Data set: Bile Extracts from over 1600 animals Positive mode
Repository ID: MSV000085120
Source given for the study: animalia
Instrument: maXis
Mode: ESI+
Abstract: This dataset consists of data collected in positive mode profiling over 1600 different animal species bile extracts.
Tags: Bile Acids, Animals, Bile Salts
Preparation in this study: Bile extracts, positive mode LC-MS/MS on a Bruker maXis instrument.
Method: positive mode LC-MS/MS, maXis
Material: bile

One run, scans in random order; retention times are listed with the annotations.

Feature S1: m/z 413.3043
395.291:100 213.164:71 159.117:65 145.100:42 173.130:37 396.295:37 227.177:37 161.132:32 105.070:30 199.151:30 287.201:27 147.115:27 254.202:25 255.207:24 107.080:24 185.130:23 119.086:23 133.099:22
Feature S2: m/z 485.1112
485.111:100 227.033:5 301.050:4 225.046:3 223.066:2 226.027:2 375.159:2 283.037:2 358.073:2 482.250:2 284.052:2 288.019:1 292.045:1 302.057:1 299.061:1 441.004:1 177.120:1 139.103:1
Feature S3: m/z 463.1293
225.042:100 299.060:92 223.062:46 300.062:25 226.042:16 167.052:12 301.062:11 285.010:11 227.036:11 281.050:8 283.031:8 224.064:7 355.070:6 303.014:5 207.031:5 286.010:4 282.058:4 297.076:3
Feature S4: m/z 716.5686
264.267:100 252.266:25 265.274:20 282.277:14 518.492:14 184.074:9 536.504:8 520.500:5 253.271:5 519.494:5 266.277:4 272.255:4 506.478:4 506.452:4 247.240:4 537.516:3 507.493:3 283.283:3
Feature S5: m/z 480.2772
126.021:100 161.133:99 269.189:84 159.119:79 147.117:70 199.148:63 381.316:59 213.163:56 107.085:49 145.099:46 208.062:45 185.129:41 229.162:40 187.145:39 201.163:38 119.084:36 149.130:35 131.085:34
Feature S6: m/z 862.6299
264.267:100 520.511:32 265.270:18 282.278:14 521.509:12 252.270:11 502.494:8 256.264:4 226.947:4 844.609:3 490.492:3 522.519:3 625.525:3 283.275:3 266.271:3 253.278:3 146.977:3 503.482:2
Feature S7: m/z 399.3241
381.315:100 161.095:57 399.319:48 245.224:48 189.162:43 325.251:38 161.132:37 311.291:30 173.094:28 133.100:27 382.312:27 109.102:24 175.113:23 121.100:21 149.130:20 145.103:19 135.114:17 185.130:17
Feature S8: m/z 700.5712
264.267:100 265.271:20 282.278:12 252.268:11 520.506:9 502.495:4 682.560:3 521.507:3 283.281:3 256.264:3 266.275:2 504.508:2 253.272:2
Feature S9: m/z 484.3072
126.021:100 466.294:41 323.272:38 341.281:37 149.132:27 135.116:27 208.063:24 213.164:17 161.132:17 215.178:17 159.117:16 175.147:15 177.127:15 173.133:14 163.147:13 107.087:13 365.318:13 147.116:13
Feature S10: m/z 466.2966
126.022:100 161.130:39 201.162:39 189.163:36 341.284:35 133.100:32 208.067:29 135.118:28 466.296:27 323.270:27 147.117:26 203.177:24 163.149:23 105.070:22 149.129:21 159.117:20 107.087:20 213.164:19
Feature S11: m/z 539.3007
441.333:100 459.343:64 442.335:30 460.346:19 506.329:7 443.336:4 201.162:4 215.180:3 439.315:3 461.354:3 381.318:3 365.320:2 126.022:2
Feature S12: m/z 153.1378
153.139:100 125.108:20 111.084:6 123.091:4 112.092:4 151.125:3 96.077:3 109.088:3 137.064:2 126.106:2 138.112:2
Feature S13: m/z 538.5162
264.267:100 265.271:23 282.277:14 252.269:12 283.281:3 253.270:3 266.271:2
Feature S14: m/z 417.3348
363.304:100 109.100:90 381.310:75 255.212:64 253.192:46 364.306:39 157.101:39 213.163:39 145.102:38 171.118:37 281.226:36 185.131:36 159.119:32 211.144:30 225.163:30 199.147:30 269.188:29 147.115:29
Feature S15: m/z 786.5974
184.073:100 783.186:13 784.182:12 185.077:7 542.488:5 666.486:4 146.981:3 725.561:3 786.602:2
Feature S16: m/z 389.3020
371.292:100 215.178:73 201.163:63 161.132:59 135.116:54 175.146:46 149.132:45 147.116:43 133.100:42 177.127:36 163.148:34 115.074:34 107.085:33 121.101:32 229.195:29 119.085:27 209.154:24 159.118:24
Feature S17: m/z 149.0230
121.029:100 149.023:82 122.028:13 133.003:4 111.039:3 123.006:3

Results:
S1 (413.3043): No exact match. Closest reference: trihydroxycholestanoic acid, CC(CCCC(C)C1CCC2C3C(O)CC4CC(O)CCC4(C)C3CC(O)C12C)C(=O)O ([M+H-2H2O]+ 415.3207), shifted by -2.0157 (-H2). That gives C27H41O3+. The formula is firmer than the structure. tR 347 s.
S2 (485.1112): The ion is C23H21F3N2NaO3S+. Another ion of the same compound would help confirm this. tR 427 s.
S3 (463.1293): The ion is C23H22F3N2O3S+. tR 429 s.
S4 (716.5686): C40H78NO9+; most likely C40H77NO9 as [M+H]+. No structure assigned. tR 511 s.
S5 (480.2772): Best ion formula, uncertain: C26H42NO5S+. tR 310 s.
S6 (862.6299): C46H87NO13, seen as [M+H]+: Hex2Cer 18:1;O2/16:0. Double-bond positions are not determined. tR 504 s.
S7 (399.3241): The ion is C27H43O2+. tR 435 s.
S8 (700.5712): hexosylceramide; HexCer 18:1;O2/16:0; C40H77NO8; [M+H]+. tR 521 s.
S9 (484.3072): [M+H]+, C26H45NO5S, CC(CCC(=O)NCCS(=O)(=O)O)C1CCC2C3CCC4CC(O)CCC4(C)C3CCC12C, Taurolithocholic acid [level 2] Could also be CC(CCC(=O)NCCS(=O)(=O)O)C1CCC2C3CCC4CCCCC4(C)C3CC(O)C12C. tR 317 s.
S10 (466.2966): [M+H-H2O]+ of C26H45NO5S: Taurolithocholic acid, CC(CCC(=O)NCCS(=O)(=O)O)C1CCC2C3CCC4CC(O)CCC4(C)C3CCC12C, or an isomer much like it. tR 317 s.
Possible structures for C26H45NO5S [M+H-H2O]+ (probability): Taurolithocholic acid, CC(CCC(=O)NCCS(=O)(=O)O)C1CCC2C3CCC4CC(O)CCC4(C)C3CCC12C 48%; CC(CCC(=O)NCCS(=O)(=O)O)C1CCC2C3C(O)CC4CCCCC4(C)C3CCC12C 4%; CC(CCC(=O)NCCS(=O)(=O)O)C1CCC2C3CCC4CC(O)CCC4(C)C3CC(C)C12 3%; other 45%
S11 (539.3007): Level 3: related to the [M+Na]+ ion of a known compound, CC(CCCC(C)(O)COS(=O)(=O)O)C1CCC2C3C(O)CC4CC(O)CCC4(C)C3CC(O)C12C, with -O (-15.9949 Da). Ion C27H48NaO7S+, neutral C27H48O7S. Most simply one oxygen fewer (a deoxy form), position undetermined. The scaffold is a hypothesis. tR 323 s.
S12 (153.1378): The ion is C9H17N2+. tR 529 s.
S13 (538.5162): Lipid: Cer 18:1;O2/16:0 (C34H67NO3, [M+H]+). Double-bond positions are not determined. tR 565 s.
S14 (417.3348): The ion is C27H45O3+. tR 319 s.
S15 (786.5974): The ion is C44H85NO8P+. Likely class: Glycerophospholipids. tR 539 s.
S16 (389.3020): The ion is C25H41O3+. tR 386 s.
Possible structures for C25H42O4 [M+H-H2O]+ (probability): Methyl Deoxycholate, COC(=O)CCC(C)C1CCC2C3CCC4CC(O)CCC4(C)C3CC(O)C12C 23%; COC1CCC2(C)C(CCC3C2CC(O)C2(C)C(C(C)CCC(=O)O)CCC32)C1 3%; other 74%
S17 (149.0230): The ion is C8H5O3+. tR 383 s.
